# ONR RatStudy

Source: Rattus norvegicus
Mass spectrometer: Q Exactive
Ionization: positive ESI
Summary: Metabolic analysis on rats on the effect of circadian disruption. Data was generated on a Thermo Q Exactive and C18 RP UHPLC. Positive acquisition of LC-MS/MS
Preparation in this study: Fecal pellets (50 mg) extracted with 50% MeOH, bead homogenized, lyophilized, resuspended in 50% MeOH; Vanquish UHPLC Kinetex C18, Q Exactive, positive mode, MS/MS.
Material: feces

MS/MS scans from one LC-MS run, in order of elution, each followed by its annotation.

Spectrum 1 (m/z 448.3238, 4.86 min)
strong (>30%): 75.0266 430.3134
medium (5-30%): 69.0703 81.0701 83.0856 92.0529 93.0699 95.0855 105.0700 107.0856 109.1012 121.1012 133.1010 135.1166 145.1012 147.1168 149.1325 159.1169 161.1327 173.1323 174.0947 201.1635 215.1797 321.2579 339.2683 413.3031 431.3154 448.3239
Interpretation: Level 4: C27H46NO2S+.
Assigned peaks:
  69.0703 = C5H9+
  75.0266 = C3H7S+
  81.0701 = C6H9+
  83.0856 = C6H11+
  92.0529 = C3H10NS+
  93.0699 = C7H9+
  95.0855 = C7H11+
  105.0700 = C8H9+
  107.0856 = C8H11+
  109.1012 = C8H13+
  121.1012 = C9H13+
  133.1010 = C10H13+
  135.1166 = C10H15+
  145.1012 = C11H13+
  147.1168 = C11H15+
  149.1325 = C11H17+
  159.1169 = C12H15+
  161.1327 = C12H17+
  173.1323 = C13H17+
  174.0947 = C8H16NOS+
  201.1635 = C15H21+
  215.1797 = C16H23+
  321.2579 = C24H33+ loss of C3H13NO2S
  339.2683 = C24H35O+ loss of C3H11NOS
  430.3134 = C27H44NOS+ loss of H2O
  448.3239 = C27H46NO2S+ (precursor)

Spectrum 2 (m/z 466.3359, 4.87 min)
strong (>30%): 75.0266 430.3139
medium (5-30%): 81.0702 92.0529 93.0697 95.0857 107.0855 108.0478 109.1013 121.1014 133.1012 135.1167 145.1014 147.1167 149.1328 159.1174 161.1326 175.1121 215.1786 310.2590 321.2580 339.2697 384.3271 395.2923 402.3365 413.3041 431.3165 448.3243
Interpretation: C27H48NO3S+; most likely C27H47NO3S as [M+H]+. No structure assigned. Class: Steroids and steroid derivatives. Estimated probability 0.82.
Assigned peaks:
  75.0266 = C3H7S+
  81.0702 = C6H9+
  92.0529 = C3H10NS+
  93.0697 = C7H9+
  95.0857 = C7H11+
  107.0855 = C8H11+
  108.0478 = C3H10NOS+
  109.1013 = C8H13+
  121.1014 = C9H13+
  133.1012 = C10H13+
  135.1167 = C10H15+
  145.1014 = C11H13+
  147.1167 = C11H15+
  149.1328 = C11H17+
  159.1174 = C12H15+
  161.1326 = C12H17+
  175.1121 = C12H15O+
  215.1786 = C16H23+
  321.2580 = C24H33+ loss of C3H15NO3S
  384.3271 = C26H42NO+ loss of CH6O2S
  402.3365 = C26H44NO2+ loss of CH4OS
  430.3139 = C27H44NOS+ loss of 2 H2O
  448.3243 = C27H46NO2S+ loss of H2O
Candidates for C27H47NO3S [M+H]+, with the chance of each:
  CSCCNC(=O)CCC(C)C1CCC2C3CCC4CC(O)CCC4(C)C3CC(O)C12C, p=0.16
  CSCCNC(=O)CCC(C)C1CCC2C3C(O)CC4CC(O)CCC4(C)C3CCC12C, p=0.11
  CSCCNC(=O)CCC(C)C1CCC2C3CC(O)C4CC(O)CCC4(C)C3CCC12C (in silico), p=0.03
  not listed, p=0.70

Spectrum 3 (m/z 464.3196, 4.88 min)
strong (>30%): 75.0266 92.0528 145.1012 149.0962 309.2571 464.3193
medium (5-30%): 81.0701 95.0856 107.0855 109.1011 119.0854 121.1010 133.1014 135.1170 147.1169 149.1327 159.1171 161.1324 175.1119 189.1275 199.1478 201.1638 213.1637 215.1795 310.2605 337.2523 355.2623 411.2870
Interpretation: Ion formula probably C27H46NO3S+. Estimated probability 0.76.
Assigned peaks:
  75.0266 = C3H7S+
  81.0701 = C6H9+
  92.0528 = C3H10NS+
  95.0856 = C7H11+
  107.0855 = C8H11+
  109.1011 = C8H13+
  119.0854 = C9H11+
  121.1010 = C9H13+
  133.1014 = C10H13+
  135.1170 = C10H15+
  145.1012 = C11H13+
  147.1169 = C11H15+
  149.0962 = C10H13O+
  149.1327 = C11H17+
  159.1171 = C12H15+
  161.1324 = C12H17+
  175.1119 = C12H15O+
  189.1275 = C13H17O+
  199.1478 = C15H19+
  201.1638 = C15H21+
  213.1637 = C16H21+
  215.1795 = C16H23+
  309.2571 = C23H33+ loss of C4H13NO3S
  337.2523 = C24H33O+ loss of C3H13NO2S
  355.2623 = C24H35O2+ loss of C3H11NOS
  464.3193 = C27H46NO3S+ (precursor)

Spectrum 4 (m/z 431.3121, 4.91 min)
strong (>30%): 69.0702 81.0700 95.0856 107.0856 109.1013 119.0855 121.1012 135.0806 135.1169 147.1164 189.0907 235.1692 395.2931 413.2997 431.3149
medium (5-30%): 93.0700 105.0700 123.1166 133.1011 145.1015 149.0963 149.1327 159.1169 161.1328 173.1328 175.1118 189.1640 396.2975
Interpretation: The ion is C27H43O4+. Class: Steroids and steroid derivatives. Estimated probability 1.00.
Assigned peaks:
  69.0702 = C5H9+
  81.0700 = C6H9+
  93.0700 = C7H9+
  95.0856 = C7H11+
  105.0700 = C8H9+
  107.0856 = C8H11+
  109.1013 = C8H13+
  119.0855 = C9H11+
  121.1012 = C9H13+
  123.1166 = C9H15+
  133.1011 = C10H13+
  135.0806 = C9H11O+
  135.1169 = C10H15+
  145.1015 = C11H13+
  147.1164 = C11H15+
  149.0963 = C10H13O+
  149.1327 = C11H17+
  159.1169 = C12H15+
  161.1328 = C12H17+
  173.1328 = C13H17+
  175.1118 = C12H15O+
  189.0907 = C12H13O2+
  189.1640 = C14H21+
  235.1692 = C15H23O2+ loss of C12H20O2
  395.2931 = C27H39O2+ loss of 2 H2O
  431.3149 = C27H43O4+ (precursor)

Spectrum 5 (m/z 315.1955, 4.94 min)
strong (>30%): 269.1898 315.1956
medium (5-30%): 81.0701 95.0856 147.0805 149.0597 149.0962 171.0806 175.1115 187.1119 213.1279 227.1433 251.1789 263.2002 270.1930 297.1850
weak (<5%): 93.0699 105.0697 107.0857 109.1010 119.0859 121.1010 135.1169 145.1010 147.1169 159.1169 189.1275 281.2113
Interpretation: The ion is C20H27O3+. Class: Prenol lipids. Estimated probability 1.00.
Assigned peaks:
  81.0701 = C6H9+
  93.0699 = C7H9+
  95.0856 = C7H11+
  105.0697 = C8H9+
  107.0857 = C8H11+
  109.1010 = C8H13+
  119.0859 = C9H11+ loss of C11H16O3
  121.1010 = C9H13+ loss of C11H14O3
  135.1169 = C10H15+ loss of C10H12O3
  145.1010 = C11H13+ loss of C9H14O3
  147.0805 = C10H11O+ loss of C10H16O2
  147.1169 = C11H15+ loss of C9H12O3
  149.0597 = C9H9O2+ loss of C11H18O
  149.0962 = C10H13O+ loss of C10H14O2
  159.1169 = C12H15+ loss of C8H12O3
  171.0806 = C12H11O+ loss of C8H16O2
  175.1115 = C12H15O+ loss of C8H12O2
  187.1119 = C13H15O+ loss of C7H12O2
  189.1275 = C13H17O+ loss of C7H10O2
  213.1279 = C15H17O+ loss of C5H10O2
  227.1433 = C16H19O+ loss of C4H8O2
  251.1789 = C19H23+ loss of CH2O2 + H2O
  269.1898 = C19H25O+ loss of CH2O2
  297.1850 = C20H25O2+ loss of H2O
  315.1956 = C20H27O3+ (precursor)

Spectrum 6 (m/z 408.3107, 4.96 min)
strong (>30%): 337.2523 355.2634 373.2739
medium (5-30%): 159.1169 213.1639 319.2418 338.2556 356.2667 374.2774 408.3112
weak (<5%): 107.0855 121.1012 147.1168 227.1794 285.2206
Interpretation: The ion is C24H42NO4+. Class: Steroids and steroid derivatives. Estimated probability 1.00.
Assigned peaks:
  107.0855 = C8H11+
  121.1012 = C9H13+
  147.1168 = C11H15+
  159.1169 = C12H15+
  213.1639 = C16H21+ loss of C8H21NO4
  319.2418 = C24H31+ loss of H11NO4
  337.2523 = C24H33O+ loss of H9NO3
  355.2634 = C24H35O2+ loss of 2 H2O + NH3
  373.2739 = C24H37O3+ loss of H2O + NH3
  408.3112 = C24H42NO4+ (precursor)

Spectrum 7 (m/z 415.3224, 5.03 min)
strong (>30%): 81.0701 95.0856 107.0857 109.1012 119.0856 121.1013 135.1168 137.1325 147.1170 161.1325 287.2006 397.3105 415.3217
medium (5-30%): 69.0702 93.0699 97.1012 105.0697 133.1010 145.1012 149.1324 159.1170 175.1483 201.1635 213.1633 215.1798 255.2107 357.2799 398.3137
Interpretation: The ion is C27H43O3+. Class: Steroids and steroid derivatives. Estimated probability 1.00.
Assigned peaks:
  69.0702 = C5H9+
  81.0701 = C6H9+
  93.0699 = C7H9+
  95.0856 = C7H11+
  97.1012 = C7H13+
  105.0697 = C8H9+
  107.0857 = C8H11+
  109.1012 = C8H13+
  119.0856 = C9H11+
  121.1013 = C9H13+
  133.1010 = C10H13+
  135.1168 = C10H15+
  137.1325 = C10H17+
  145.1012 = C11H13+
  147.1170 = C11H15+
  149.1324 = C11H17+
  159.1170 = C12H15+
  161.1325 = C12H17+
  175.1483 = C13H19+
  201.1635 = C15H21+
  213.1633 = C16H21+
  215.1798 = C16H23+
  255.2107 = C19H27+ loss of C8H16O3
  287.2006 = C19H27O2+ loss of C8H16O
  357.2799 = C24H37O2+ loss of C3H6O
  397.3105 = C27H41O2+ loss of H2O
  415.3217 = C27H43O3+ (precursor)

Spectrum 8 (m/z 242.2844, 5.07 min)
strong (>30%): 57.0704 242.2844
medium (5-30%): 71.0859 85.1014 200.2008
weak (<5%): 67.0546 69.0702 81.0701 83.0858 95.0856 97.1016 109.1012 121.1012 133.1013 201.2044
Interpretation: The ion is C16H36N+. Class: Organonitrogen compounds. Estimated probability 1.00.
Assigned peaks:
  57.0704 = C4H9+ loss of C12H27N
  69.0702 = C5H9+ loss of C11H27N
  71.0859 = C5H11+ loss of C11H25N
  83.0858 = C6H11+ loss of C10H25N
  85.1014 = C6H13+ loss of C10H23N
  97.1016 = C7H13+ loss of C9H23N
  242.2844 = C16H36N+ (precursor)

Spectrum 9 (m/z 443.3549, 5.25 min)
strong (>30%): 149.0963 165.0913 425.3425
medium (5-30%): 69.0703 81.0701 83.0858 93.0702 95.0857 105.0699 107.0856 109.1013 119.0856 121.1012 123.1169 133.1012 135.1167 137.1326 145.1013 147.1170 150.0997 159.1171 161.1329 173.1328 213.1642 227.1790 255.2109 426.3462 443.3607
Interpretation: The ion is C29H47O3+. Class: Steroids and steroid derivatives. Estimated probability 0.99.
Assigned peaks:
  69.0703 = C5H9+
  81.0701 = C6H9+
  83.0858 = C6H11+
  93.0702 = C7H9+
  95.0857 = C7H11+
  105.0699 = C8H9+
  107.0856 = C8H11+
  109.1013 = C8H13+
  119.0856 = C9H11+
  121.1012 = C9H13+
  123.1169 = C9H15+
  133.1012 = C10H13+
  135.1167 = C10H15+
  137.1326 = C10H17+
  145.1013 = C11H13+
  147.1170 = C11H15+
  149.0963 = C10H13O+
  159.1171 = C12H15+
  161.1329 = C12H17+
  165.0913 = C10H13O2+
  173.1328 = C13H17+
  213.1642 = C16H21+
  227.1790 = C17H23+
  255.2109 = C19H27+ loss of C10H20O3
  425.3425 = C29H45O2+ loss of H2O

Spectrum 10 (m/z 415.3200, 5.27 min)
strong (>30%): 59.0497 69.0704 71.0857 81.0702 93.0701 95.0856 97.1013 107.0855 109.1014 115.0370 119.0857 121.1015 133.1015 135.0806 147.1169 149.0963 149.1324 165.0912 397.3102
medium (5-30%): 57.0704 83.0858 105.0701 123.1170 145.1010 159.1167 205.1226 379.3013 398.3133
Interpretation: The ion is C27H43O3+. Estimated probability 1.00.
Assigned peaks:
  57.0704 = C4H9+
  59.0497 = C3H7O+
  69.0704 = C5H9+
  71.0857 = C5H11+
  81.0702 = C6H9+
  83.0858 = C6H11+
  93.0701 = C7H9+
  95.0856 = C7H11+
  97.1013 = C7H13+
  105.0701 = C8H9+
  107.0855 = C8H11+
  109.1014 = C8H13+
  119.0857 = C9H11+
  121.1015 = C9H13+
  123.1170 = C9H15+
  133.1015 = C10H13+
  135.0806 = C9H11O+
  145.1010 = C11H13+
  147.1169 = C11H15+
  149.0963 = C10H13O+
  149.1324 = C11H17+
  159.1167 = C12H15+
  165.0912 = C10H13O2+
  205.1226 = C13H17O2+
  379.3013 = C27H39O+ loss of 2 H2O
  397.3102 = C27H41O2+ loss of H2O

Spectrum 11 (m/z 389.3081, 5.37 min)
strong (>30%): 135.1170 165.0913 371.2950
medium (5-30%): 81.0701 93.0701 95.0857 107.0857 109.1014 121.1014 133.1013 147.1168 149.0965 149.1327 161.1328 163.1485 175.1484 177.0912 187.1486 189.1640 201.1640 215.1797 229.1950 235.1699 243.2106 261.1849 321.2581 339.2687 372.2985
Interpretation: The ion is C25H41O3+. Class: Steroids and steroid derivatives. Estimated probability 1.00.
Assigned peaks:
  81.0701 = C6H9+
  93.0701 = C7H9+
  95.0857 = C7H11+
  107.0857 = C8H11+
  109.1014 = C8H13+
  121.1014 = C9H13+
  133.1013 = C10H13+
  135.1170 = C10H15+
  147.1168 = C11H15+
  149.0965 = C10H13O+
  149.1327 = C11H17+
  161.1328 = C12H17+
  163.1485 = C12H19+
  165.0913 = C10H13O2+
  175.1484 = C13H19+
  177.0912 = C11H13O2+
  187.1486 = C14H19+
  189.1640 = C14H21+
  201.1640 = C15H21+ loss of C10H20O3
  215.1797 = C16H23+ loss of C9H18O3
  229.1950 = C17H25+ loss of C8H16O3
  235.1699 = C15H23O2+ loss of C10H18O
  243.2106 = C18H27+ loss of C7H14O3
  261.1849 = C17H25O2+ loss of C8H16O
  321.2581 = C24H33+ loss of CH8O3
  339.2687 = C24H35O+ loss of CH6O2
  371.2950 = C25H39O2+ loss of H2O

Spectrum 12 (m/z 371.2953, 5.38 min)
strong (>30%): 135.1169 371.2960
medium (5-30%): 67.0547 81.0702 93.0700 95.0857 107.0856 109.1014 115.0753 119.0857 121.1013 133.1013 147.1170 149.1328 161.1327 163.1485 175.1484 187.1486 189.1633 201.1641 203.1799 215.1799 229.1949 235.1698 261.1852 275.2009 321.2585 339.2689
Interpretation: The ion is C25H39O2+. Class: Steroids and steroid derivatives. Estimated probability 1.00.
Assigned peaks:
  67.0547 = C5H7+
  81.0702 = C6H9+
  93.0700 = C7H9+
  95.0857 = C7H11+
  107.0856 = C8H11+
  109.1014 = C8H13+
  115.0753 = C6H11O2+
  119.0857 = C9H11+
  121.1013 = C9H13+
  133.1013 = C10H13+
  135.1169 = C10H15+
  147.1170 = C11H15+
  149.1328 = C11H17+
  161.1327 = C12H17+
  163.1485 = C12H19+
  175.1484 = C13H19+ loss of C12H20O2
  187.1486 = C14H19+ loss of C11H20O2
  189.1633 = C14H21+ loss of C11H18O2
  201.1641 = C15H21+ loss of C10H18O2
  203.1799 = C15H23+ loss of C10H16O2
  215.1799 = C16H23+ loss of C9H16O2
  229.1949 = C17H25+ loss of C8H14O2
  235.1698 = C15H23O2+ loss of C10H16
  261.1852 = C17H25O2+ loss of C8H14
  275.2009 = C18H27O2+ loss of C7H12
  321.2585 = C24H33+ loss of CH6O2
  339.2689 = C24H35O+ loss of CH4O
  371.2960 = C25H39O2+ (precursor)
